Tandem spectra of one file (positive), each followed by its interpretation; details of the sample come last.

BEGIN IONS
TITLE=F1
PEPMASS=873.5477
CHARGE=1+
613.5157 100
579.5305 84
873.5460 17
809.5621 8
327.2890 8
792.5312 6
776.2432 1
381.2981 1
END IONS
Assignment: [M+H]+ of PI 37:4, C46H81O13P. (p = 0.91). RT 5.6 min.

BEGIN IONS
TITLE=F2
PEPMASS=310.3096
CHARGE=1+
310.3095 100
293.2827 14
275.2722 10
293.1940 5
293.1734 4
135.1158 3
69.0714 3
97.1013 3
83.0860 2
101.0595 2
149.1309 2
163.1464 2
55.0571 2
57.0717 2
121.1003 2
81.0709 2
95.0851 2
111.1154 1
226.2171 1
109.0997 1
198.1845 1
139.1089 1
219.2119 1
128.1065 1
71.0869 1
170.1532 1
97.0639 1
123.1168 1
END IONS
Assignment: Composition C20H40NO+; not identified further. (p = 0.98). RT 3.6 min.

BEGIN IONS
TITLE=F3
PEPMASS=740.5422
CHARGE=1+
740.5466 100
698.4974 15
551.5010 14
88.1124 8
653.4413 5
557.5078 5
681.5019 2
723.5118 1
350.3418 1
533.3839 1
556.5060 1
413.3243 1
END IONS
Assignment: The ion is best explained as C38H79NO10P+. RT 5.8 min.

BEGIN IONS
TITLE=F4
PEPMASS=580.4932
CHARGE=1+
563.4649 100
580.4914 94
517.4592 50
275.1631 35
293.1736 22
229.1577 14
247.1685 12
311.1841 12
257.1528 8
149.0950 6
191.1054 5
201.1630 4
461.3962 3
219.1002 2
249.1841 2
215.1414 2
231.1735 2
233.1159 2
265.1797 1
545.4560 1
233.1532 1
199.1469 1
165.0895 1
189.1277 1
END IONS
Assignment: Ion C35H66NO5+, likely [M+NH4]+ of C35H62O5; structure open. (p = 0.89). RT 6.8 min.

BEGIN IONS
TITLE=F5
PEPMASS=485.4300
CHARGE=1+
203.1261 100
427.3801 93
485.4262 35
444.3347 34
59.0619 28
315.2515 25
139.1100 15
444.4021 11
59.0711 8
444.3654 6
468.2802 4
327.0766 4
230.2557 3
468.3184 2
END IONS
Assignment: Composition C28H57N2O4+; not identified further. Another ion of the same compound would help confirm this. (p = 0.96). RT 5.6 min.

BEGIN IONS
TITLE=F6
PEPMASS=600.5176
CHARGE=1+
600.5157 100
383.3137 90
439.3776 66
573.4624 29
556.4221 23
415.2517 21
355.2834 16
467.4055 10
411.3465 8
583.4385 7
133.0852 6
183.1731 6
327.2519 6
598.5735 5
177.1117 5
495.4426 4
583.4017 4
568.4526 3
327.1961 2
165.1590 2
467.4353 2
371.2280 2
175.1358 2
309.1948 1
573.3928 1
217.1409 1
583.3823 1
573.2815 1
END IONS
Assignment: [M+NH4]+ of TG 32:0, C35H66O6 (rule-based lipid annotation). Sum composition; the individual chains are not resolved. RT 7.9 min.

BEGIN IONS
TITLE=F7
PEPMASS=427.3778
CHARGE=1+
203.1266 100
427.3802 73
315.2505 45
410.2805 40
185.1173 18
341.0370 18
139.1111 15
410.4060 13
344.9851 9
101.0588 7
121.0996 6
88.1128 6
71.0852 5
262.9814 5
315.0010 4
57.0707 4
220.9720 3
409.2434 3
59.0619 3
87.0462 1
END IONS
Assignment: Composition C26H51O4+; not identified further. Class: Fatty Acyls. (p = 0.97). RT 5.9 min.
Ranked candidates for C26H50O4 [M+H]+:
- 30% Dioctyl sebacate, CCCCCCCCOC(=O)CCCCCCCCC(=O)OCCCCCCCC
- 10% bis (2ethylhexyl) sebacate, CCCCC(CC)COC(=O)CCCCCCCCC(=O)OCC(CC)CCCC
- 60% not listed

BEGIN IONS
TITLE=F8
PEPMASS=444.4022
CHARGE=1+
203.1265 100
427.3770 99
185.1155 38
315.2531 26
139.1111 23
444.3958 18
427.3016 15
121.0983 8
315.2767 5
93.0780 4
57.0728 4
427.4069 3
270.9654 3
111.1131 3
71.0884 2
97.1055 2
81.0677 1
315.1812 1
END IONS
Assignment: Ion C26H54NO4+, likely [M+NH4]+ of C26H50O4; structure open. Class: Fatty Acyls. (p = 1.00). RT 5.6 min.
Ranked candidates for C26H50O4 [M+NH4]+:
- 30% Dioctyl sebacate, CCCCCCCCOC(=O)CCCCCCCCC(=O)OCCCCCCCC
- 8% bis(6-methylheptyl) decanedioate, CC(C)CCCCCOC(=O)CCCCCCCCC(=O)OCCCCCC(C)C
- 7% bis (2ethylhexyl) sebacate, CCCCC(CC)COC(=O)CCCCCCCCC(=O)OCC(CC)CCCC
- 3% bis(2-propylpentyl) decanedioate, CCCC(CCC)COC(=O)CCCCCCCCC(=O)OCC(CCC)CCC
- 52% not listed

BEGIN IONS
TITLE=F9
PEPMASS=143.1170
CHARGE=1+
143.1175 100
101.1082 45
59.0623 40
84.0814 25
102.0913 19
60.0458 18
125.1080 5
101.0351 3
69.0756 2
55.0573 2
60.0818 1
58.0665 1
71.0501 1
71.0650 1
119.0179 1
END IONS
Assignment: Composition C7H15N2O+; not identified further. (p = 0.97). RT 6.0 min.

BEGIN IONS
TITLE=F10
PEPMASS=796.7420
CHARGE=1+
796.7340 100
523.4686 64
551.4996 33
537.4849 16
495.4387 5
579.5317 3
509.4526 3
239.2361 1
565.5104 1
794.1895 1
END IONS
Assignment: Ion C49H98NO6+, likely [M+NH4]+ of C49H94O6; structure open. Class: Glycerolipids. (p = 0.95). RT 10.4 min.

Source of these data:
This injection: material: lipid standards; run type: standard
Dataset: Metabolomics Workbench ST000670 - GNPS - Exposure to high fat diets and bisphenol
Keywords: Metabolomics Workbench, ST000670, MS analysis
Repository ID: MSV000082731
